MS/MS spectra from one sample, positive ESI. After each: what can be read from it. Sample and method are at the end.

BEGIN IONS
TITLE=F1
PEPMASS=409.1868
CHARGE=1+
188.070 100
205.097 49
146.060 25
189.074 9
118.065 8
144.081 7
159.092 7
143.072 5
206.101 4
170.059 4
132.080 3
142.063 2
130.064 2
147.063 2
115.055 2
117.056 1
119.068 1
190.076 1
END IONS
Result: Composition C22H25N4O4+; not identified further. Class: Indoles and derivatives. tR 50 s.
Structure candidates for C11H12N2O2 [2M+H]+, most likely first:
0.30 Tryptophan, NC(Cc1c[nH]c2ccccc12)C(=O)O
0.70 other
Peak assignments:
118.065 C8H8N+
144.081 C10H10N+
146.060 C9H8NO+
159.092 C10H11N2+
188.070 C11H10NO2+
205.097 C11H13N2O2+

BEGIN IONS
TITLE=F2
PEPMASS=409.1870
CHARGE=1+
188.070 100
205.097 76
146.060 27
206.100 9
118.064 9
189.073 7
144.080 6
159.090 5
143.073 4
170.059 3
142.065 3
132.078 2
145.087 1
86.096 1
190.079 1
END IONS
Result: Composition C22H25N4O4+; not identified further. Class: Indoles and derivatives. tR 50 s.
Peak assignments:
144.080 C10H10N+
146.060 C9H8NO+
159.090 C10H11N2+
188.070 C11H10NO2+
205.097 C11H13N2O2+

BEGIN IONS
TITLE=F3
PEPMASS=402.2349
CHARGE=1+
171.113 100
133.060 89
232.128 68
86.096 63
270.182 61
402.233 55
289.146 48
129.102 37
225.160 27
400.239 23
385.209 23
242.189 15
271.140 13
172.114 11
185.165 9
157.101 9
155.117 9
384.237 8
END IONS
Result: Likely formula C17H31N5O6 ([M+H]+, ion C17H32N5O6+). Class: Polypeptides. tR 54 s.
Structure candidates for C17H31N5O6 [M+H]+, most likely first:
0.07 CCC(C)C(N)C(=O)NCC(=O)NC(C(=O)NC(CC(N)=O)C(=O)O)C(C)C (in silico)
0.05 CC(C)CC(N)C(=O)NCC(=O)NC(C(=O)NC(CC(N)=O)C(=O)O)C(C)C (in silico)
0.88 other
Peak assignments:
86.096 C5H12N+
129.102 C6H13N2O+
133.060 C4H9N2O3+
155.117 C8H15N2O+
157.101 C12H13+
171.113 C8H15N2O2+
185.165 C10H21N2O+
225.160 C12H21N2O2+
232.128 C9H18N3O4+
271.140 C11H19N4O4+
385.209 C17H29N4O6+ (loss of NH3)
402.233 C17H32N5O6+ precursor

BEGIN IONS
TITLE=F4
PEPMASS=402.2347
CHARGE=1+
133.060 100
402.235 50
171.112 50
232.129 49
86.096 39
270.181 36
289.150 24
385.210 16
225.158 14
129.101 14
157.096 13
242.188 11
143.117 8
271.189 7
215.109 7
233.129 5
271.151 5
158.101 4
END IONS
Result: Likely formula C17H31N5O6 ([M+H]+, ion C17H32N5O6+). Class: Polypeptides. tR 56 s.
Structure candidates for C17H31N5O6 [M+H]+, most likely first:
0.07 CCC(C)C(N)C(=O)NCC(=O)NC(C(=O)NC(CC(N)=O)C(=O)O)C(C)C (in silico)
0.05 CC(C)CC(N)C(=O)NCC(=O)NC(C(=O)NC(CC(N)=O)C(=O)O)C(C)C (in silico)
0.88 other
Peak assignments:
86.096 C5H12N+
133.060 C4H9N2O3+
143.117 C7H15N2O+
157.096 C7H13N2O2+
171.112 C8H15N2O2+
232.129 C9H18N3O4+
270.181 C13H24N3O3+
289.150 C11H21N4O5+
385.210 C17H29N4O6+ (loss of NH3)
402.235 C17H32N5O6+ precursor

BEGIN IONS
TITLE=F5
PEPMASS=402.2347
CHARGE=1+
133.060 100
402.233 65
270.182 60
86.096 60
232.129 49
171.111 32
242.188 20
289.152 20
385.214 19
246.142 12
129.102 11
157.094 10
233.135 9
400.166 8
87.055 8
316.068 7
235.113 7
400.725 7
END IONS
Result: Likely formula C17H31N5O6 ([M+H]+, ion C17H32N5O6+). Class: Polypeptides. tR 57 s.
Structure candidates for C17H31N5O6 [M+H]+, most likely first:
0.07 CCC(C)C(N)C(=O)NCC(=O)NC(C(=O)NC(CC(N)=O)C(=O)O)C(C)C (in silico)
0.05 CC(C)CC(N)C(=O)NCC(=O)NC(C(=O)NC(CC(N)=O)C(=O)O)C(C)C (in silico)
0.88 other
Peak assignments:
86.096 C5H12N+
87.055 C3H7N2O+
129.102 C6H13N2O+
133.060 C4H9N2O3+
232.129 C9H18N3O4+
402.233 C17H32N5O6+ precursor

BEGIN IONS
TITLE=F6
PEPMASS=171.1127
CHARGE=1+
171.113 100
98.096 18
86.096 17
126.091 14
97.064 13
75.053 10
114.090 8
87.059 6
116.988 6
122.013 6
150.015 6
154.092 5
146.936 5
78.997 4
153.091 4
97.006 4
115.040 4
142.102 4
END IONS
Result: Likely formula C8H14N2O2 ([M+H]+, ion C8H15N2O2+). Class: Carboxylic acids and derivatives. tR 60 s.
Structure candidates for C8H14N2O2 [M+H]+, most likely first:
0.39 Levetiracetam, CCC(C(N)=O)N1CCCC1=O
0.07 3-butylpiperazine-2,5-dione, CCCCC1NC(=O)CNC1=O
0.04 CC1CC1CC(=O)NCC(N)=O (in silico)
0.50 other
Peak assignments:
86.096 C5H12N+ (loss of C3H3NO2)
97.064 C6H9O+ (loss of C2H6N2O)
98.096 C6H12N+ (loss of C2H3NO2)
114.090 C6H12NO+ (loss of C2H3NO)
126.091 C7H12NO+ (loss of CH3NO)
171.113 C8H15N2O2+ precursor

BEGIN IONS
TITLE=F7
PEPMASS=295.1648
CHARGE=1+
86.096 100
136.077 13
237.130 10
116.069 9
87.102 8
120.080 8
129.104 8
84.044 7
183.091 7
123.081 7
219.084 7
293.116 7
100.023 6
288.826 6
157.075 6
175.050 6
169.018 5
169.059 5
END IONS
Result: Likely formula C15H22N2O4 ([M+H]+, ion C15H23N2O4+). Class: Carboxylic acids and derivatives. tR 62 s.
Structure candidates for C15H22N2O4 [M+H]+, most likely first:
0.20 H-Leu-Tyr-OH, CC(C)CC(N)C(=O)NC(Cc1ccc(O)cc1)C(=O)O
0.03 Ile-Tyr, CCC(C)C(N)C(=O)NC(Cc1ccc(O)cc1)C(=O)O
0.77 other
Peak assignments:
84.044 C4H6NO+
86.096 C5H12N+
120.080 C8H10N+
123.081 C8H11O+
157.075 C10H9N2+
183.091 C12H11N2+

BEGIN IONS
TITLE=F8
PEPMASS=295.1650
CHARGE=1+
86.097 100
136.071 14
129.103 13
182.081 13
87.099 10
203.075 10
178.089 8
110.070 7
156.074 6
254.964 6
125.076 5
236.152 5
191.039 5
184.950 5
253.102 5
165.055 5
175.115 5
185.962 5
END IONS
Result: Likely formula C15H22N2O4 ([M+H]+, ion C15H23N2O4+). Class: Carboxylic acids and derivatives. tR 63 s.
Structure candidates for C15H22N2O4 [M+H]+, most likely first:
0.19 H-Leu-Tyr-OH, CC(C)CC(N)C(=O)NC(Cc1ccc(O)cc1)C(=O)O
0.11 Ile-Tyr, CCC(C)C(N)C(=O)NC(Cc1ccc(O)cc1)C(=O)O
0.70 other
Peak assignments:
86.097 C5H12N+
165.055 C9H9O3+
182.081 C9H12NO3+

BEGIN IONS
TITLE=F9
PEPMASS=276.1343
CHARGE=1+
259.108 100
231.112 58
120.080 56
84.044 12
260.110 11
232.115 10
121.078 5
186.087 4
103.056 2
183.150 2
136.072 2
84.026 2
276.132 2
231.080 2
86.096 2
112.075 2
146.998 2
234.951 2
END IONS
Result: Composition C14H18N3O3+; not identified further. Class: Carboxylic acids and derivatives. tR 65 s.
Structure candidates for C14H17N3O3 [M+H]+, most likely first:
0.30 Cyclo(S-Phe-S-Gln), NC(=O)CCC1NC(=O)C(Cc2ccccc2)NC1=O
0.70 other
Peak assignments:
84.044 C4H6NO+
120.080 C8H10N+
186.087 C7H12N3O3+ (loss of C7H6)
231.112 C13H15N2O2+ (loss of CH3NO)
259.108 C14H15N2O3+ (loss of NH3)
276.132 C14H18N3O3+ precursor

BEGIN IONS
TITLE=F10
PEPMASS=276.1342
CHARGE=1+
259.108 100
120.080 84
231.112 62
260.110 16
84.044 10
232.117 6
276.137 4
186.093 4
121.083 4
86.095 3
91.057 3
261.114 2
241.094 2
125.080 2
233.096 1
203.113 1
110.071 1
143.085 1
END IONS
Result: Composition C14H18N3O3+; not identified further. Class: Carboxylic acids and derivatives. tR 66 s.
Structure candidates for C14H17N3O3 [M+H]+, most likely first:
0.30 Cyclo(S-Phe-S-Gln), NC(=O)CCC1NC(=O)C(Cc2ccccc2)NC1=O
0.70 other
Peak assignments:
84.044 C4H6NO+
120.080 C8H10N+
231.112 C13H15N2O2+ (loss of CH3NO)
259.108 C14H15N2O3+ (loss of NH3)
276.137 C14H18N3O3+ precursor

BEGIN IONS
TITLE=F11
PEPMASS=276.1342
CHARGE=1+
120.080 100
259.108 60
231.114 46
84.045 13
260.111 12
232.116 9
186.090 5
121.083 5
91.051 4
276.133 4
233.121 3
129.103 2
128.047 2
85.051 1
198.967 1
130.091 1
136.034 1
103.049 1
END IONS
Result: Composition C14H18N3O3+; not identified further. Class: Carboxylic acids and derivatives. tR 67 s.
Structure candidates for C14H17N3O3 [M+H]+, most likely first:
0.30 Cyclo(S-Phe-S-Gln), NC(=O)CCC1NC(=O)C(Cc2ccccc2)NC1=O
0.70 other
Peak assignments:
84.045 C4H6NO+
120.080 C8H10N+
186.090 C12H12NO+ (loss of C2H6N2O2)
231.114 C13H15N2O2+ (loss of CH3NO)
259.108 C14H15N2O3+ (loss of NH3)
276.133 C14H18N3O3+ precursor

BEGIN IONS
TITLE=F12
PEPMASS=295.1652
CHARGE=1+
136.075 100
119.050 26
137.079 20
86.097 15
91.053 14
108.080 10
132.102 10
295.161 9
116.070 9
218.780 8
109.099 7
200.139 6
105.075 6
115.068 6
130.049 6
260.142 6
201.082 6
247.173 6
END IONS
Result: Likely formula C15H22N2O4 ([M+H]+, ion C15H23N2O4+). Class: Carboxylic acids and derivatives. tR 68 s.
Structure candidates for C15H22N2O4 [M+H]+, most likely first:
0.15 H-Tyr-Leu-OH, CC(C)CC(NC(=O)C(N)Cc1ccc(O)cc1)C(=O)O
0.07 H-Tyr-Ile-OH, CCC(C)C(NC(=O)C(N)Cc1ccc(O)cc1)C(=O)O
0.03 CCCCC(NC(=O)C(N)Cc1ccc(O)cc1)C(=O)O
0.75 other
Peak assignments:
86.097 C5H12N+
91.053 C7H7+
108.080 C7H10N+
116.070 C5H10NO2+
119.050 C8H7O+
130.049 C5H8NO3+
132.102 C6H14NO2+
136.075 C8H10NO+
295.161 C15H23N2O4+ precursor

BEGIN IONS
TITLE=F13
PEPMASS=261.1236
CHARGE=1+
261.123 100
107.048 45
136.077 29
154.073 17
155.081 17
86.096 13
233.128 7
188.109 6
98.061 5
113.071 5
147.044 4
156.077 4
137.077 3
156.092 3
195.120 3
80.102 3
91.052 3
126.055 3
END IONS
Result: Composition C14H17N2O3+; not identified further. Class: Carboxylic acids and derivatives. Possibly formed in the source. tR 75 s.
Peak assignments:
86.096 C5H12N+
107.048 C7H7O+
113.071 C5H9N2O+
126.055 C6H8NO2+
147.044 C9H7O2+
154.073 C7H10N2O2+•
155.081 C7H11N2O2+
233.128 C13H17N2O2+ (loss of CO)
261.123 C14H17N2O3+ precursor

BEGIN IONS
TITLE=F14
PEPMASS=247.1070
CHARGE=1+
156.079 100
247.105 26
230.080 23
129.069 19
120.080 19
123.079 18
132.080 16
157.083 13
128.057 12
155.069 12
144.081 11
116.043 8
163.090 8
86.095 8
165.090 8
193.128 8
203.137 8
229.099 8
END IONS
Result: Composition C13H15N2O3+; not identified further. Possibly formed in the source. tR 76 s.
Peak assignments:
120.080 C8H10N+
129.069 C10H9+
132.080 C9H10N+
144.081 C10H10N+
155.069 C8H11O3+ (loss of C5H4N2)
156.079 C11H10N+ (loss of C2H5NO3)
165.090 C10H13O2+ (loss of C3H2N2O)
230.080 C13H12NO3+ (loss of NH3)
247.105 C13H15N2O3+ precursor

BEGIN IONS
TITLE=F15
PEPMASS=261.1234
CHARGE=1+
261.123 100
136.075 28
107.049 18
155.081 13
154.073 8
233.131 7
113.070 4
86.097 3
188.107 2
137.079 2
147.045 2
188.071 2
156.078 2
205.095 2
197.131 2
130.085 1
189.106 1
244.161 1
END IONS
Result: [M+H]+ of C14H16N2O3. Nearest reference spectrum cyclo(tyrosyl-prolyl), O=C1C(Cc2ccc(O)cc2)N=C(O)C2CCCN12; the fit is partial, so an isomer is as likely. Compound class: Organic acids and derivatives / Carboxylic acids and derivatives. tR 76 s.
Peak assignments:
107.049 C7H7O+
113.070 C5H9N2O+
136.075 C8H10NO+
154.073 C7H10N2O2+•
155.081 C7H11N2O2+
188.107 C12H14NO+ (loss of C2H3NO2)
261.123 C14H17N2O3+ precursor

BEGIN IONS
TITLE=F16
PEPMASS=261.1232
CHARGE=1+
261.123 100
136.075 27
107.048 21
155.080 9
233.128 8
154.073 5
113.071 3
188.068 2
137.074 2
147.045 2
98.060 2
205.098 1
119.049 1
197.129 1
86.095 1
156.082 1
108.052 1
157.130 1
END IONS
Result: Formula C14H16N2O3, ion [M+H]+. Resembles cyclo(tyrosyl-prolyl) (O=C1C(Cc2ccc(O)cc2)N=C(O)C2CCCN12) but not peak for peak; possibly an isomer. (Organic acids and derivatives > Carboxylic acids and derivatives). tR 77 s.
Peak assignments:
98.060 C5H8NO+
107.048 C7H7O+
113.071 C5H9N2O+
119.049 C8H7O+
136.075 C8H10NO+
154.073 C7H10N2O2+•
155.080 C7H11N2O2+
233.128 C13H17N2O2+ (loss of CO)
261.123 C14H17N2O3+ precursor

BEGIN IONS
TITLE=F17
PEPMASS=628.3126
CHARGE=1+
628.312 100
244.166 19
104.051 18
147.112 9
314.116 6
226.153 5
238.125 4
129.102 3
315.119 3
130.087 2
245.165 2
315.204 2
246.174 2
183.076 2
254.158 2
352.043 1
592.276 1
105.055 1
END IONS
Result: Likely formula C27H45N7O8S ([M+H]+, ion C27H46N7O8S+). Class: Polypeptides. tR 78 s.
Structure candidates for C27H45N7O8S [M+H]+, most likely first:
0.20 CSCCC(NC(=O)C(C)NC(=O)C1CCC(=O)N1)C(=O)NC(C)C(=O)N1CCCC1C(=O)NC(CCCCN)C(=O)O (in silico)
0.80 other
Peak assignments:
104.051 C4H10NS+
129.102 C6H13N2O+
147.112 C6H15N2O2+
183.076 C8H11N2O3+
244.166 C11H22N3O3+
245.165 C15H21N2O+
246.174 C10H24N5S+
628.312 C27H46N7O8S+ precursor

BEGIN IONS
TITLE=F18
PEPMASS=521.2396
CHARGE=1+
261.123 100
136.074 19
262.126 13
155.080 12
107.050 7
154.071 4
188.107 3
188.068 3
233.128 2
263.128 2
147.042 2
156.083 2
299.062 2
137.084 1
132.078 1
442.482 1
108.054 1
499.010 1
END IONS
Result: Composition C28H33N4O6+; not identified further. Class: Carboxylic acids and derivatives. tR 78 s.
Peak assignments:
107.050 C7H7O+
136.074 C8H10NO+
155.080 C7H11N2O2+
261.123 C14H17N2O3+

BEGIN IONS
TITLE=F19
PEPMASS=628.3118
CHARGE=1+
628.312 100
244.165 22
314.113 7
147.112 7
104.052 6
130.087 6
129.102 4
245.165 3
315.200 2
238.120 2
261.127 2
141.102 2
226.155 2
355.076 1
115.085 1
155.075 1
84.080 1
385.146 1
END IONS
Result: Likely formula C27H45N7O8S ([M+H]+, ion C27H46N7O8S+). Class: Polypeptides. tR 79 s.
Structure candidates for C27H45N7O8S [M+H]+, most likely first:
0.20 CSCCC(NC(=O)C(C)NC(=O)C1CCC(=O)N1)C(=O)NC(C)C(=O)N1CCCC1C(=O)NC(CCCCN)C(=O)O (in silico)
0.80 other
Peak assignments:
84.080 C5H10N+
104.052 C4H10NS+
129.102 C6H13N2O+
130.087 C6H12NO2+
141.102 C7H13N2O+
147.112 C6H15N2O2+
226.155 C11H20N3O2+
244.165 C11H22N3O3+
245.165 C15H21N2O+
628.312 C27H46N7O8S+ precursor

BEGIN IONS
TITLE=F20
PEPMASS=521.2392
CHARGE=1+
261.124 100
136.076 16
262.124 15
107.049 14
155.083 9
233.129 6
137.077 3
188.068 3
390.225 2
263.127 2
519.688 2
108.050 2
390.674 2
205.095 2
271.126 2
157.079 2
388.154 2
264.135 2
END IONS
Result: Composition C28H33N4O6+; not identified further. Class: Carboxylic acids and derivatives. tR 79 s.
Peak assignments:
107.049 C7H7O+
136.076 C8H10NO+
233.129 C13H17N2O2+
261.124 C14H17N2O3+
262.124 C18H16NO+

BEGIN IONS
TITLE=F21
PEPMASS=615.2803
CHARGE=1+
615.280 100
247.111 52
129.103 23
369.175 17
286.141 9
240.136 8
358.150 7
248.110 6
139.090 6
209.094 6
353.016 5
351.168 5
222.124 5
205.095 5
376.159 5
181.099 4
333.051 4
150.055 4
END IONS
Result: Likely formula C26H42N6O9S ([M+H]+, ion C26H43N6O9S+). Class: Polypeptides. tR 79 s.
Structure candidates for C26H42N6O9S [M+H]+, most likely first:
0.23 CSCCC(NC(=O)C1CCCN1C(=O)C(CCC(=O)O)NC(=O)C(CCCCN)NC(=O)C1CCC(=O)N1)C(=O)O (in silico)
0.77 other
Peak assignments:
129.103 C6H13N2O+
150.055 C8H8NO2+
248.110 C14H18NOS+
351.168 C13H27N4O5S+
353.016 C7H9N6O9S+
369.175 C16H25N4O6+
615.280 C26H43N6O9S+ precursor

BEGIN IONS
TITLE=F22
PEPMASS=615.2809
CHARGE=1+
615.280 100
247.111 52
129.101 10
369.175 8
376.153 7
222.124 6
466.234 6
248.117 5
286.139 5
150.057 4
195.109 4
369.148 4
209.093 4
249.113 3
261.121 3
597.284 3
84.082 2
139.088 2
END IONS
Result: Likely formula C26H42N6O9S ([M+H]+, ion C26H43N6O9S+). tR 80 s.
Structure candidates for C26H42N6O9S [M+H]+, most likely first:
0.23 CSCCC(NC(=O)C1CCCN1C(=O)C(CCC(=O)O)NC(=O)C(CCCCN)NC(=O)C1CCC(=O)N1)C(=O)O (in silico)
0.77 other
Peak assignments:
84.082 C5H10N+
195.109 C5H15N4O4+
209.093 C10H13N2O3+
222.124 C11H16N3O2+
369.175 C16H25N4O6+
615.280 C26H43N6O9S+ precursor

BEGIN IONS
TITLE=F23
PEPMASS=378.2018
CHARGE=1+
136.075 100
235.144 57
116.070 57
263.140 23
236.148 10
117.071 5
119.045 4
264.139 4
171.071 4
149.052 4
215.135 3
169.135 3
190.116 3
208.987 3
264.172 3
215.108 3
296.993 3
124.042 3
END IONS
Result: Likely formula C19H27N3O5 ([M+H]+, ion C19H28N3O5+). Class: Carboxylic acids and derivatives. tR 81 s.
Structure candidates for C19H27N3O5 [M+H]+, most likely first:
0.14 Tyr-Val-Pro, CC(C)C(NC(=O)C(N)Cc1ccc(O)cc1)C(=O)N1CCCC1C(=O)O
0.07 Val-Tyr-Pro, CC(C)C(N)C(=O)NC(Cc1ccc(O)cc1)C(=O)N1CCCC1C(=O)O
0.79 other
Peak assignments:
116.070 C5H10NO2+
119.045 C3H7N2O3+
136.075 C8H10NO+
235.144 C13H19N2O2+
263.140 C14H19N2O3+
264.139 C18H18NO+

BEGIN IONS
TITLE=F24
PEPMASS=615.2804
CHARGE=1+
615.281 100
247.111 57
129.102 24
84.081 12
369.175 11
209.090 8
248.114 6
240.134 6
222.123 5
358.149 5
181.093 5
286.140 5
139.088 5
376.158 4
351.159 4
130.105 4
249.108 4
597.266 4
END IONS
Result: Likely formula C26H42N6O9S ([M+H]+, ion C26H43N6O9S+). tR 81 s.
Structure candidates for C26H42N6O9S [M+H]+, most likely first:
0.23 CSCCC(NC(=O)C1CCCN1C(=O)C(CCC(=O)O)NC(=O)C(CCCCN)NC(=O)C1CCC(=O)N1)C(=O)O (in silico)
0.77 other
Peak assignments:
84.081 C5H10N+
129.102 C6H13N2O+
181.093 C4H13N4O4+
222.123 C11H16N3O2+
240.134 C11H18N3O3+
286.140 C12H20N3O5+
597.266 C26H41N6O8S+ (loss of H2O)
615.281 C26H43N6O9S+ precursor

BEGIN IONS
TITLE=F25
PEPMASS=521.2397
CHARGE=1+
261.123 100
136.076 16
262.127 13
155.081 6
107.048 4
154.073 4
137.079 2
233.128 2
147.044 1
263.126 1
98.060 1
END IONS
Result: Composition C28H33N4O6+; not identified further. Class: Carboxylic acids and derivatives. tR 84 s.
Peak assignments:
107.048 C7H7O+
136.076 C8H10NO+
155.081 C7H11N2O2+
261.123 C14H17N2O3+

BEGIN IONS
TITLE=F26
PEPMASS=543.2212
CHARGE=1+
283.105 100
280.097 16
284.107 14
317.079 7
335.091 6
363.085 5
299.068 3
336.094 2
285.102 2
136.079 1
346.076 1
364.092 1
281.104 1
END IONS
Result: Composition C28H32N4NaO6+; not identified further. Class: Carboxylic acids and derivatives. tR 84 s.
Peak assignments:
280.097 C17H14NO3+

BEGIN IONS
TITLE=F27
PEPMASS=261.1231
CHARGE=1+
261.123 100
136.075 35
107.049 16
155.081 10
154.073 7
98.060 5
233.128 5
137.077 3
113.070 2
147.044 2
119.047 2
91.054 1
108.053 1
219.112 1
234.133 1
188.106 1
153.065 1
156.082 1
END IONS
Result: Tentative: cyclo(tyrosyl-prolyl) (C14H16N2O3, [M+H]+), O=C1C(Cc2ccc(O)cc2)N=C(O)C2CCCN12, or a close isomer. Belongs to Organic acids and derivatives > Carboxylic acids and derivatives. tR 85 s.
Peak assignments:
91.054 C7H7+
98.060 C5H8NO+
107.049 C7H7O+
113.070 C5H9N2O+
136.075 C8H10NO+
147.044 C9H7O2+
153.065 C7H9N2O2+
154.073 C7H10N2O2+•
155.081 C7H11N2O2+
188.106 C12H14NO+ (loss of C2H3NO2)
233.128 C13H17N2O2+ (loss of CO)
261.123 C14H17N2O3+ precursor

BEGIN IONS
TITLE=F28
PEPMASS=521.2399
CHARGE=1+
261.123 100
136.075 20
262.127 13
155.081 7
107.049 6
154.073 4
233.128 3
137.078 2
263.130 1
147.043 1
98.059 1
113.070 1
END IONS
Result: Composition C28H33N4O6+; not identified further. Class: Carboxylic acids and derivatives. tR 85 s.
Peak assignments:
107.049 C7H7O+
136.075 C8H10NO+
155.081 C7H11N2O2+
261.123 C14H17N2O3+

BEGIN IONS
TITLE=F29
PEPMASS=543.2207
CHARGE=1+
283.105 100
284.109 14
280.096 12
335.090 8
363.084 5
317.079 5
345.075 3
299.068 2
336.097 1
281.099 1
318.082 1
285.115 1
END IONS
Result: Composition C28H32N4NaO6+; not identified further. Class: Carboxylic acids and derivatives. tR 85 s.
Peak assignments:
280.096 C17H14NO3+

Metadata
Study organism: Homo sapiens
MS platform: maXis
Study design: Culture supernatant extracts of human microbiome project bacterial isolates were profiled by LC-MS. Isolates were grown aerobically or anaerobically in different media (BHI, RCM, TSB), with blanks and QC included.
Strain: Peptoniphilus lacrimalis UPII 315-B
Setting: anaerobic
Medium: tryptic soy broth
Extract: SPE, 100% methanol elution
Method: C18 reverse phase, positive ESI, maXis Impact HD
Material: culture supernatant
Dataset: HMP cultures full set
MassIVE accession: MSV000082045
